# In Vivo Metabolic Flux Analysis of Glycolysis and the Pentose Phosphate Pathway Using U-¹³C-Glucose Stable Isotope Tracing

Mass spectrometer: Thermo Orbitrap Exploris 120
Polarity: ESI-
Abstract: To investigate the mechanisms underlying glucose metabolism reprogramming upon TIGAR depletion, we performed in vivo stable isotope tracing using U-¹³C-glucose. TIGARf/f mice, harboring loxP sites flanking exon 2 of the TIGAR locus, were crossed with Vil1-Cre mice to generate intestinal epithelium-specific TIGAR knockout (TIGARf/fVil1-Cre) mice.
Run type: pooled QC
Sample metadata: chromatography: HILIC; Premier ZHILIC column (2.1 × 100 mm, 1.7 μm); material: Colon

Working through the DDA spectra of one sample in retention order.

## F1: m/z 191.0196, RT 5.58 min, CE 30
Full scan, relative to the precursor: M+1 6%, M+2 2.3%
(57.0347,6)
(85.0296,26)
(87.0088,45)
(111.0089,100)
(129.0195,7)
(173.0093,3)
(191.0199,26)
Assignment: C6H8O7, seen as [M-H]-. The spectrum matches Citric acid, O=C(O)CC(O)(CC(=O)O)C(=O)O (MSI level 2).
Peaks: 57.0347 C3H5O- | 85.0296 C4H5O2- | 87.0088 C3H3O3- | 111.0089 C5H3O3- loss of CH4O4 | 129.0195 C5H5O4- loss of CH2O3 | 173.0093 C6H5O6- loss of H2O | 191.0199 C6H7O7- (precursor)

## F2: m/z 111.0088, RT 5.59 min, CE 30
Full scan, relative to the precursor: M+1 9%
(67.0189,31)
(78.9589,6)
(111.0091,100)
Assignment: Likely formula C5H4O3 ([M-H]-, ion C5H3O3-).
Peaks: 67.0189 C4H3O- loss of CO2 | 111.0091 C5H3O3- (precursor)
Chance of each structure for C5H4O3 [M-H]-: Citraconic anhydride, CC1=CC(=O)OC1=O 0.09 | C=C1C=C(O)C(=O)O1 (in silico) 0.05 | not listed 0.86

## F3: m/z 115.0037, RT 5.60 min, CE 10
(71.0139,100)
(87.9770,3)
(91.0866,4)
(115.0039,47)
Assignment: Likely formula C4H4O4 ([M-H]-, ion C4H3O4-).
Peaks: 71.0139 C3H3O2- loss of CO2 | 115.0039 C4H3O4- (precursor)
Chance of each structure for C4H4O4 [M-H]-: Fumaric acid, O=C(O)C=CC(=O)O 0.47 | 2-methyl-3-oxooxirane-2-carboxylic acid, CC1(C(=O)O)OC1=O 0.06 | 3-hydroxy-4-oxobut-2-enoic acid, O=CC(O)=CC(=O)O 0.06 | not listed 0.41

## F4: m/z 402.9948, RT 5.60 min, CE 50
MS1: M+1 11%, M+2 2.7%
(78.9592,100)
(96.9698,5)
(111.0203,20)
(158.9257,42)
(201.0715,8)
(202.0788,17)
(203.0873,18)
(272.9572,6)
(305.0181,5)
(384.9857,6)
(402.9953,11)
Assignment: C9H14N2O12P2, seen as [M-H]-. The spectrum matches Uridine 5'-diphosphate, [nH]1c(=O)ccn(C2OC(COP(=O)(O)OP(=O)(O)O)C(O)C2O)c1=O (MSI level 2).
Peaks: 78.9592 O3P- metaphosphate | 96.9698 H2O4P- dihydrogen phosphate | 111.0203 C4H3N2O2- (piece *n1ccc(=O)[nH]c1=O) | 272.9572 C5H7O9P2- | 305.0181 C9H10N2O8P- (piece *P(=O)(O)OCC1OC(n2ccc(=O)[nH]c2=O)C(O)C1O) | 384.9857 C9H11N2O11P2- loss of H2O | 402.9953 C9H13N2O12P2- (precursor)

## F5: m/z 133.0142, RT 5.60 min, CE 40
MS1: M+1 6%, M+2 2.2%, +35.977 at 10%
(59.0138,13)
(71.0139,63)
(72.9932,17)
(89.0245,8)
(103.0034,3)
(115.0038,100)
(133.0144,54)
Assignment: Malic acid, C4H6O5, [M-H]-, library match (level 2). SMILES O=C(O)CC(O)C(=O)O.
Peaks: 59.0138 C2H3O2- acetate or sugar cross-ring ion | 71.0139 C3H3O2- loss of CH2O3 | 72.9932 C2HO3- loss of C2H4O2 | 89.0245 C3H5O3- loss of CO2 | 115.0038 C4H3O4- loss of H2O | 133.0144 C4H5O5- (precursor)

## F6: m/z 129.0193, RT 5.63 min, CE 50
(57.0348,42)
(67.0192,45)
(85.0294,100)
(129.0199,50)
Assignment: Ion formula C5H5O4-; adduct and structure open.
Peaks: 57.0348 C3H5O- loss of C2O3 | 67.0192 C4H3O- loss of CH2O3 | 85.0294 C4H5O2- loss of CO2 | 129.0199 C5H5O4- (precursor)

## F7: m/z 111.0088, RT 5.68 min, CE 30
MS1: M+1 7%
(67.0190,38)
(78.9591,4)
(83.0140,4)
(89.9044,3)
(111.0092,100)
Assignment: Likely formula C5H4O3 ([M-H]-, ion C5H3O3-).
Peaks: 67.0190 C4H3O- loss of CO2 | 83.0140 C4H3O2- loss of CO | 111.0092 C5H3O3- (precursor)
Chance of each structure for C5H4O3 [M-H]-: O=C1C=CC(=CO)O1 (in silico) 0.14 | 3-hydroxy-2H-pyran-2-one, O=c1occcc1O 0.08 | Citraconic anhydride, CC1=CC(=O)OC1=O 0.05 | not listed 0.73

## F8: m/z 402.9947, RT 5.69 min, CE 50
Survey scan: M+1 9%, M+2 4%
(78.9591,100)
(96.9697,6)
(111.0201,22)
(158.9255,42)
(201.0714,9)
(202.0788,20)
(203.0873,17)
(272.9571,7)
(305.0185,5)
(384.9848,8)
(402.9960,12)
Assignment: [M-H]- of Uridine 5'-diphosphate (C9H14N2O12P2); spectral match. O(P(=O)(O)O)P(=O)(O)OCC1OC(n2ccc(=O)[nH]c2=O)C(O)C1O.
Peaks: 78.9591 O3P- metaphosphate | 96.9697 H2O4P- dihydrogen phosphate | 111.0201 C4H3N2O2- (piece *n1ccc(=O)[nH]c1=O) | 272.9571 C5H7O9P2- | 305.0185 C9H10N2O8P- (piece *P(=O)(O)OCC1OC(n2ccc(=O)[nH]c2=O)C(O)C1O) | 384.9848 C9H11N2O11P2- loss of H2O | 402.9960 C9H13N2O12P2- (precursor)

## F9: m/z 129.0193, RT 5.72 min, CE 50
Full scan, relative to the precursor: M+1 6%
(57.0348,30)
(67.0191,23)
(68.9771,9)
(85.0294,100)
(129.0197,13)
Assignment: Ion formula C5H5O4-; adduct and structure open.
Peaks: 57.0348 C3H5O- loss of C2O3 | 67.0191 C4H3O- loss of CH2O3 | 85.0294 C4H5O2- loss of CO2 | 129.0197 C5H5O4- (precursor)

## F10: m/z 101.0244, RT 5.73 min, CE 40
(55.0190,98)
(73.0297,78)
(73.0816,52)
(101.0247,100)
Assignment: Ion formula C4H5O3-; adduct and structure open.
Peaks: 55.0190 C3H3O- loss of CH2O2 | 73.0297 C3H5O2- loss of CO | 101.0247 C4H5O3- (precursor)

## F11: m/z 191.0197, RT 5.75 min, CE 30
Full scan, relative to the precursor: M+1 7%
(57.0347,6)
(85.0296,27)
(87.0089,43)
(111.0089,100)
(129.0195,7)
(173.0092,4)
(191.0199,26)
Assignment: [M-H]- of Citric acid (C6H8O7); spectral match. O=C(O)CC(O)(CC(=O)O)C(=O)O.
Peaks: 57.0347 C3H5O- | 85.0296 C4H5O2- | 87.0089 C3H3O3- | 111.0089 C5H3O3- loss of CH4O4 | 129.0195 C5H5O4- loss of CH2O3 | 173.0092 C6H5O6- loss of H2O | 191.0199 C6H7O7- (precursor)

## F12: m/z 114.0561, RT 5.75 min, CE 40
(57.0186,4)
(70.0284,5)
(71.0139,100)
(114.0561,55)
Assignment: Ion formula C5H8NO2-; adduct and structure open.
Peaks: 71.0139 C3H3O2- loss of C2H5N | 114.0561 C5H8NO2- (precursor)

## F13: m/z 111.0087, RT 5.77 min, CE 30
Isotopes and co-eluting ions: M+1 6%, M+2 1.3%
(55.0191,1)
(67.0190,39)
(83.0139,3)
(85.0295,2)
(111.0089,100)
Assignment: Likely formula C5H4O3 ([M-H]-, ion C5H3O3-).
Peaks: 67.0190 C4H3O- loss of CO2 | 83.0139 C4H3O2- loss of CO | 111.0089 C5H3O3- (precursor)
Chance of each structure for C5H4O3 [M-H]-: Citraconic anhydride, CC1=CC(=O)OC1=O 0.14 | 4-hydroxy-5-methylidenefuran-2-one, C=C1OC(=O)C=C1O 0.07 | C=C1C=C(O)C(=O)O1 (in silico) 0.04 | not listed 0.75

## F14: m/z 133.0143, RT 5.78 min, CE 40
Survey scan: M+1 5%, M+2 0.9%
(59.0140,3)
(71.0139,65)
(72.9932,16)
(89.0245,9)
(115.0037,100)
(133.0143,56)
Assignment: Ion formula C4H5O5-; adduct and structure open. Class: Hydroxy acids and derivatives.
Peaks: 71.0139 C3H3O2- loss of CH2O3 | 72.9932 C2HO3- loss of C2H4O2 | 89.0245 C3H5O3- loss of CO2 | 115.0037 C4H3O4- loss of H2O | 133.0143 C4H5O5- (precursor)

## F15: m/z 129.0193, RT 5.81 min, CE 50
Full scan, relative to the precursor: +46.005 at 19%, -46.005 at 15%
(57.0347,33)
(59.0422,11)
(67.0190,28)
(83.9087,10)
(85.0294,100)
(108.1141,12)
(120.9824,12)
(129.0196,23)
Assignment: Ion formula C5H5O4-; adduct and structure open.
Peaks: 57.0347 C3H5O- loss of C2O3 | 67.0190 C4H3O- loss of CH2O3 | 85.0294 C4H5O2- loss of CO2 | 129.0196 C5H5O4- (precursor)

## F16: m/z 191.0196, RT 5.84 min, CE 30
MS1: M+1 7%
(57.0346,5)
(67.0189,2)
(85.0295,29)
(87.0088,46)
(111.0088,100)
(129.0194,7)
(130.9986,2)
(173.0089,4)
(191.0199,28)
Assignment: Level 2: Citric acid | C6H8O7 | [M-H]- | O=C(O)CC(O)(CC(=O)O)C(=O)O.
Peaks: 57.0346 C3H5O- | 67.0189 C4H3O- | 85.0295 C4H5O2- | 87.0088 C3H3O3- | 111.0088 C5H3O3- loss of CH4O4 | 129.0194 C5H5O4- loss of CH2O3 | 130.9986 C4H3O5- (piece *C(O)(CC(=O)O)C(=O)O) | 173.0089 C6H5O6- loss of H2O | 191.0199 C6H7O7- (precursor)

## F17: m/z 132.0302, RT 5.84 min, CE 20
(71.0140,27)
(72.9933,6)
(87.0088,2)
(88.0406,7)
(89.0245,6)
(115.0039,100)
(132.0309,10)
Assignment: [M-H]- of C4H7NO4: Aspartic acid, NC(CC(=O)O)C(=O)O. Class: Carboxylic acids and derivatives.
Peaks: 71.0140 C3H3O2- loss of CH3NO2 | 72.9933 C2HO3- loss of C2H5NO | 88.0406 C3H6NO2- loss of CO2 | 89.0245 C3H5O3- loss of HNCO | 115.0039 C4H3O4- loss of NH3 | 132.0309 C4H6NO4- (precursor)
Chance of each structure for C4H7NO4 [M-H]-: Aspartic acid, NC(CC(=O)O)C(=O)O 0.95 | not listed 0.05

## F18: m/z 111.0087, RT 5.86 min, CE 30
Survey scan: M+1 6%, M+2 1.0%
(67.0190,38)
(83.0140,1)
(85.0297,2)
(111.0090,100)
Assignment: Likely formula C5H4O3 ([M-H]-, ion C5H3O3-).
Peaks: 67.0190 C4H3O- loss of CO2 | 111.0090 C5H3O3- (precursor)
Chance of each structure for C5H4O3 [M-H]-: Citraconic anhydride, CC1=CC(=O)OC1=O 0.14 | 4-hydroxy-5-methylidenefuran-2-one, C=C1OC(=O)C=C1O 0.07 | C=C1C=C(O)C(=O)O1 (in silico) 0.04 | not listed 0.75

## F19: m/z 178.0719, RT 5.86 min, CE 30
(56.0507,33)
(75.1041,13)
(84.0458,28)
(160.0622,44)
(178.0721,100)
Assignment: Ion formula C6H12NO5-; adduct and structure open.
Peaks: 56.0507 C3H6N- | 84.0458 C4H6NO- loss of C2H6O4 | 160.0622 C6H10NO4- loss of H2O | 178.0721 C6H12NO5- (precursor)
Chance of each structure for C6H13NO5 [M-H]-: Tricine, O=C(O)CNC(CO)(CO)CO 0.29 | 2-(2,3-dihydroxypropylamino)-3-hydroxypropanoic acid, O=C(O)C(CO)NCC(O)CO 0.03 | not listed 0.68

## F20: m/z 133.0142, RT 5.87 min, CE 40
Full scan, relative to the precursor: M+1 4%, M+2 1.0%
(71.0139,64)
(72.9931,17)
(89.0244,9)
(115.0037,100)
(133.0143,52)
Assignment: Ion formula C4H5O5-; adduct and structure open.
Peaks: 71.0139 C3H3O2- loss of CH2O3 | 72.9931 C2HO3- loss of C2H4O2 | 89.0244 C3H5O3- loss of CO2 | 115.0037 C4H3O4- loss of H2O | 133.0143 C4H5O5- (precursor)

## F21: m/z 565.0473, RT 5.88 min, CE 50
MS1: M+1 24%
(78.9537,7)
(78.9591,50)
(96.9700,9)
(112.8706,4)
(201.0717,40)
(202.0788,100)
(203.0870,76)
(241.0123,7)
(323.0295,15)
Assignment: Likely formula C15H24N2O17P2 ([M-H]-, ion C15H23N2O17P2-). Class: Pyrimidine nucleotides.
Peaks: 78.9591 O3P- | 96.9700 H2O4P- | 241.0123 C6H10O8P-
Chance of each structure for C15H24N2O17P2 [M-H]-: Uridine diphosphate glucose, O=c1nc(O)ccn1C1OC(COP(=O)(O)OP(=O)(O)OC2OC(CO)C(O)C(O)C2O)C(O)C1O 0.30 | not listed 0.70

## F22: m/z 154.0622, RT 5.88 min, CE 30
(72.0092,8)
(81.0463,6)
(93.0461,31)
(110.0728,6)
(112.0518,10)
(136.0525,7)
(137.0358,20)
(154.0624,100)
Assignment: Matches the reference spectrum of histidine. Formula C6H9N3O2, ion [M-H]-, structure NC(Cc1cnc[nH]1)C(=O)O.
Peaks: 72.0092 C2H2NO2- loss of C4H6N2 | 81.0463 C4H5N2- (piece *Cc1cnc[nH]1) | 93.0461 C5H5N2- loss of CH3NO2 | 110.0728 C5H8N3- loss of CO2 | 136.0525 C6H6N3O- loss of H2O | 137.0358 C6H5N2O2- loss of NH3 | 154.0624 C6H8N3O2- (precursor)
